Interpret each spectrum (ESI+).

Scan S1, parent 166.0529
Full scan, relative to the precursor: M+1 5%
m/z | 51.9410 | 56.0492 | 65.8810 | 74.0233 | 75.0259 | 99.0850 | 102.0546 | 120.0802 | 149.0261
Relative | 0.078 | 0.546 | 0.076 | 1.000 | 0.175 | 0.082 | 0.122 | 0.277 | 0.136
C5H11NO3S, seen as [M+H]+. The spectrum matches Methionine sulfoxide, CS(=O)CCC(N)C(=O)O (MSI level 2). Isomers are not excluded. Class: Organic acids and derivatives > Carboxylic acids and derivatives. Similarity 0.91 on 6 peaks. Observed at 10.8 min. Collision energy 35.
Assigned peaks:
- m/z 56.0492 C3H6N+
- m/z 74.0233 C2H4NO2+
- m/z 102.0546 C4H8NO2+ (piece *CCC(N)C(=O)O)
- m/z 149.0261 C5H9O3S+

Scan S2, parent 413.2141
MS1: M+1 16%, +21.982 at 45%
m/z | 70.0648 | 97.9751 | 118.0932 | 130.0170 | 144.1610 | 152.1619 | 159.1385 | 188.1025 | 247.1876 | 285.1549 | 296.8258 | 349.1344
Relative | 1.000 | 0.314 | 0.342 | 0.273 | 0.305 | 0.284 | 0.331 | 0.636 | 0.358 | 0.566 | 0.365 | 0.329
Unknown. Observed at 10.8 min. Collision energy 35.

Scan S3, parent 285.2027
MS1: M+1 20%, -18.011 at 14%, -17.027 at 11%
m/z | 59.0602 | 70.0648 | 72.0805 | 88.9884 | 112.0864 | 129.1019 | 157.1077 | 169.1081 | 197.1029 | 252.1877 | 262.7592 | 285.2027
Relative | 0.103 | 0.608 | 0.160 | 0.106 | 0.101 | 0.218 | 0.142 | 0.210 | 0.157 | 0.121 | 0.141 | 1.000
Ion C12H25N6O2+, likely [M+H]+ of C12H24N6O2; structure open. Class: Carboxylic acids and derivatives. Estimated probability 0.95. Observed at 10.8 min. Collision energy 35.
Candidates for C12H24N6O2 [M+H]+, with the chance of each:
- NC(N)=NCCCC(N)C(=O)NCC(=O)N1CCCC1 (in silico), p=0.22
- something else, p=0.78
Assigned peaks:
- m/z 59.0602 C2H7N2+
- m/z 70.0648 C4H8N+
- m/z 72.0805 C4H10N+
- m/z 112.0864 C5H10N3+
- m/z 129.1019 C6H13N2O+
- m/z 157.1077 C6H13N4O+
- m/z 169.1081 C7H13N4O+
- m/z 197.1029 C8H13N4O2+
- m/z 285.2027 precursor

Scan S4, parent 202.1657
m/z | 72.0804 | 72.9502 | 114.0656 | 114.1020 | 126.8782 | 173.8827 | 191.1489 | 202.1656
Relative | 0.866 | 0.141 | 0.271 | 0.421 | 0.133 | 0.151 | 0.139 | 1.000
Ion C8H20N5O+, likely [M+H]+ of C8H19N5O; structure open. Class: Carboxylic acids and derivatives. Estimated probability 0.96. Observed at 10.8 min. Collision energy 35.
Assigned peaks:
- m/z 72.0804 C4H10N+
- m/z 114.0656 C4H8N3O+
- m/z 114.1020 C5H12N3+
- m/z 202.1656 precursor

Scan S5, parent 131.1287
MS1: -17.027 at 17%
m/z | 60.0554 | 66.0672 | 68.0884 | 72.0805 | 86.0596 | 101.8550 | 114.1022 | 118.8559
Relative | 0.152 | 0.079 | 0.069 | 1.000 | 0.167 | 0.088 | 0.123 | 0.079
[M+H]+ of C5H14N4: Agmatine, N=C(N)NCCCCN. Class: Organonitrogen compounds. Estimated probability 0.91. Observed at 11.0 min. Collision energy 35.
Candidates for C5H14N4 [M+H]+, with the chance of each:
- Agmatine, N=C(N)NCCCCN, p=0.91
- something else, p=0.09
Assigned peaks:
- m/z 72.0805 C4H10N+ (piece *CCCCN)
- m/z 114.1022 C5H12N3+

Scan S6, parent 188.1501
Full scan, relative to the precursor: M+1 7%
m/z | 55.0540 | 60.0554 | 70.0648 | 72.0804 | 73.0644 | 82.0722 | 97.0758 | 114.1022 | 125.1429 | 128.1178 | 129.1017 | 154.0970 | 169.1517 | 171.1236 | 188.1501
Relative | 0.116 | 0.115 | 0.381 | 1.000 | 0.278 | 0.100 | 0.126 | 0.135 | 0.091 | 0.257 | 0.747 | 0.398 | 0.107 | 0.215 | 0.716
Ion C7H18N5O+, likely [M+H]+ of C7H17N5O; structure open. Class: Carboxylic acids and derivatives. Estimated probability 0.95. Observed at 11.2 min. Collision energy 35.
Candidates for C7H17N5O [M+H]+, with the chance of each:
- N=C(N)NCCCCNC(=O)CN (in silico), p=0.12
- N=C(N)NCC(=O)NCCCCN (in silico), p=0.10
- something else, p=0.78
Assigned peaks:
- m/z 55.0540 C4H7+
- m/z 70.0648 C4H8N+
- m/z 72.0804 C4H10N+
- m/z 73.0644 C4H9O+
- m/z 97.0758 C5H9N2+
- m/z 114.1022 C5H12N3+
- m/z 128.1178 C6H14N3+
- m/z 129.1017 C6H13N2O+
- m/z 171.1236 C7H15N4O+
- m/z 188.1501 precursor

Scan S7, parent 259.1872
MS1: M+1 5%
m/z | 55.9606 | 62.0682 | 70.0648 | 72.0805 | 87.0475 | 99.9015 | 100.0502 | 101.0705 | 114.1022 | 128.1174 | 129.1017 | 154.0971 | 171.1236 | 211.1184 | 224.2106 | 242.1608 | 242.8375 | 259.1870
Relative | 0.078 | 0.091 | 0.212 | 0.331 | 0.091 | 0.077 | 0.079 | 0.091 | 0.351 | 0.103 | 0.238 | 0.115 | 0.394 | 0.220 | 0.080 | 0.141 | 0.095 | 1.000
Ion C10H23N6O2+, likely [M+H]+ of C10H22N6O2; structure open. Class: Carboxylic acids and derivatives. Estimated probability 0.94. Observed at 11.2 min. Collision energy 35.
Candidates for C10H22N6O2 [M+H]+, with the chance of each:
- CC(N)C(=O)NCC(=O)NCCCCN=C(N)N (in silico), p=0.19
- something else, p=0.81
Assigned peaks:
- m/z 70.0648 C4H8N+
- m/z 72.0805 C4H10N+
- m/z 100.0502 C3H6N3O+
- m/z 101.0705 C4H9N2O+
- m/z 114.1022 C5H12N3+
- m/z 128.1174 C6H14N3+
- m/z 129.1017 C6H13N2O+
- m/z 154.0971 C7H12N3O+
- m/z 171.1236 C7H15N4O+
- m/z 242.1608 C10H20N5O2+
- m/z 259.1870 precursor

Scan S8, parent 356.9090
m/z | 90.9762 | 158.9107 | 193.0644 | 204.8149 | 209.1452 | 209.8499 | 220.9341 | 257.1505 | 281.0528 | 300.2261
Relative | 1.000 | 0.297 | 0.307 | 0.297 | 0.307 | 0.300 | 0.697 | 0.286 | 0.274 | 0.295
Unknown. Observed at 11.5 min. Collision energy 35.

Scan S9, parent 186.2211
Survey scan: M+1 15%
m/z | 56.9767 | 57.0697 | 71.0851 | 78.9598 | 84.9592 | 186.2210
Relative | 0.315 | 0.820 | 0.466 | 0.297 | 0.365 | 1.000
Ion formula C12H28N+; adduct and structure open. Class: Organonitrogen compounds. Estimated probability 1.00. Observed at 11.5 min. Collision energy 35.
Assigned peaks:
- m/z 57.0697 C4H9+
- m/z 71.0851 C5H11+
- m/z 186.2210 precursor

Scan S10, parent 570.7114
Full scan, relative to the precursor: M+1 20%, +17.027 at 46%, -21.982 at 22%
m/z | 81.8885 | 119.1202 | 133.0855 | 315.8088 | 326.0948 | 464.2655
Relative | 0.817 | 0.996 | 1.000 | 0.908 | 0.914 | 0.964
No annotation. Observed at 11.7 min. Collision energy 35.

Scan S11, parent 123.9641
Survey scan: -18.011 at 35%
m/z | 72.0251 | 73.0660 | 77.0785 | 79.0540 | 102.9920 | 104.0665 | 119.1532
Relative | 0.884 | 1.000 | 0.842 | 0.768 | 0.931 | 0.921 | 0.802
Unassigned. Observed at 11.7 min. Collision energy 35.

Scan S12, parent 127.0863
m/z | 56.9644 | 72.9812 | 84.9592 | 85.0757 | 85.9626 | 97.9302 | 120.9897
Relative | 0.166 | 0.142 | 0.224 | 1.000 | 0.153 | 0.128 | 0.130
Ion formula C6H11N2O+; adduct and structure open. Estimated probability 0.99. Observed at 11.8 min. Collision energy 35.
Assigned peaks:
- m/z 85.0757 C4H9N2+

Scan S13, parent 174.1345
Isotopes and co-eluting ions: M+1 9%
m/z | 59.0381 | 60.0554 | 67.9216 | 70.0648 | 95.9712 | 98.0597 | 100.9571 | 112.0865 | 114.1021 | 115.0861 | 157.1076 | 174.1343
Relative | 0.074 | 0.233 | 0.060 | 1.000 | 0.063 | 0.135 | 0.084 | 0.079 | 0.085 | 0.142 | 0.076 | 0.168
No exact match. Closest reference: Arginine, N=C(N)NCCCC(N)C(=O)O ([M+H]+ 175.1190), shifted by -0.9840 (+HN -O). Likely C6H15N5O, observed as [M+H]+. The formula is firmer than the structure. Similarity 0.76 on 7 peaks. Observed at 12.0 min. Collision energy 35.
Assigned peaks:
- m/z 70.0648 C4H8N+
- m/z 112.0865 C5H10N3+
- m/z 114.1021 C5H12N3+
- m/z 115.0861 C5H11N2O+
- m/z 157.1076 C6H13N4O+
- m/z 174.1343 precursor

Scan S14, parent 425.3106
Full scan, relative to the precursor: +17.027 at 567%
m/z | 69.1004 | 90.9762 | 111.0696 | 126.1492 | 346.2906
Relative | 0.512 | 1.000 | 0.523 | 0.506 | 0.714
Unassigned. Observed at 12.1 min. Collision energy 35.

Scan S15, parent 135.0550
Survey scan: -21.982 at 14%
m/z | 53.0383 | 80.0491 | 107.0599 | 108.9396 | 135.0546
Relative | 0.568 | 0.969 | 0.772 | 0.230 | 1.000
Ion formula C7H7N2O+; adduct and structure open. Estimated probability 1.00. Observed at 12.1 min. Collision energy 35.
Assigned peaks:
- m/z 53.0383 C4H5+
- m/z 80.0491 C5H6N+
- m/z 107.0599 C6H7N2+
- m/z 135.0546 precursor

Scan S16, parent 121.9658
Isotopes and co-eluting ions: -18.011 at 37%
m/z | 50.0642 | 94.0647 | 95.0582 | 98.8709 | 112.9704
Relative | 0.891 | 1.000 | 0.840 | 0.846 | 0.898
Unknown. Observed at 12.2 min. Collision energy 35.

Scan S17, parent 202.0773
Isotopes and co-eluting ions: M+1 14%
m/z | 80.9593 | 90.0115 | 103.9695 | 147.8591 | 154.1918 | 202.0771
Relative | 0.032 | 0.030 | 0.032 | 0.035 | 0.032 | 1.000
Unknown. Observed at 12.5 min. Collision energy 35.

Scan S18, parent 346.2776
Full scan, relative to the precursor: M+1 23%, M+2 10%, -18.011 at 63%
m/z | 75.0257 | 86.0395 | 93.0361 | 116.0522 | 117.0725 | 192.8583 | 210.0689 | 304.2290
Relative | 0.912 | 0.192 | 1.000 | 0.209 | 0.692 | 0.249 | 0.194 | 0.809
No confident match or formula. Observed at 12.6 min. Collision energy 35.

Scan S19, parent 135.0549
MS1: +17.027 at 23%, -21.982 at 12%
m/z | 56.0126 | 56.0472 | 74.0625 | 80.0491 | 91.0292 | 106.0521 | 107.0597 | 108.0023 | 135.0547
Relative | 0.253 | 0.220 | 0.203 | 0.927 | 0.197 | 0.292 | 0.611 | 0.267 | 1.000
Ion formula C7H7N2O+; adduct and structure open. Estimated probability 1.00. Observed at 13.0 min. Collision energy 35.
Assigned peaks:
- m/z 56.0126 C2H2NO+
- m/z 80.0491 C5H6N+
- m/z 91.0292 C5H3N2+
- m/z 106.0521 C6H6N2+•
- m/z 107.0597 C6H7N2+
- m/z 135.0547 precursor

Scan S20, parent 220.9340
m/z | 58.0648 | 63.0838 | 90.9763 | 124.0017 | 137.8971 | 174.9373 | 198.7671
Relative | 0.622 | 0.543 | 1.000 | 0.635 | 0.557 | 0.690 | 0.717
Not annotated. Observed at 13.1 min. Collision energy 35.

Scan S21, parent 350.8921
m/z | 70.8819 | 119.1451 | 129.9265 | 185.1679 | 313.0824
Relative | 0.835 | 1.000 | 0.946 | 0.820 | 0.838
No annotation. Observed at 13.4 min. Collision energy 35.

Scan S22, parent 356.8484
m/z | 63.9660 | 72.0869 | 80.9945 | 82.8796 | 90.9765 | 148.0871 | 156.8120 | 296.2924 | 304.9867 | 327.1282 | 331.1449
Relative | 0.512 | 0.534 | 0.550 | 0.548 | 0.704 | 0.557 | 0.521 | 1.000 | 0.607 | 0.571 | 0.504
No annotation. Observed at 13.6 min. Collision energy 35.

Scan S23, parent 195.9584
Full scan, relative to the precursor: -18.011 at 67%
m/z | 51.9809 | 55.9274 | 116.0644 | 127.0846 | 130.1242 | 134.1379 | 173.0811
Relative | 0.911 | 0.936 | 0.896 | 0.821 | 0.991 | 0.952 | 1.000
No annotation. Observed at 13.6 min. Collision energy 35.

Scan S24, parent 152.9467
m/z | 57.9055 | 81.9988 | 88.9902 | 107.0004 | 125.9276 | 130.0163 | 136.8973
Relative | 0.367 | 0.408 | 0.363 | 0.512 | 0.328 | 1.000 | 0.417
Unassigned. Observed at 14.0 min. Collision energy 35.

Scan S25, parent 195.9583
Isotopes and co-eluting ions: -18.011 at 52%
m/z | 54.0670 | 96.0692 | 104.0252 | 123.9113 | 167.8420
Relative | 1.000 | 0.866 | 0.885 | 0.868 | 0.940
No annotation. Observed at 14.0 min. Collision energy 35.

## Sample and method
Source: Homo sapiens
Acquired on: Obitrap ID-X Tribrid
Time: 2-10 days (fresh, pre-placement)
Method: HILIC, positive ESI, metabolomics
Material: tibial bone
Clinical group: deceased body donor
Decomposition stage: Fresh
Study: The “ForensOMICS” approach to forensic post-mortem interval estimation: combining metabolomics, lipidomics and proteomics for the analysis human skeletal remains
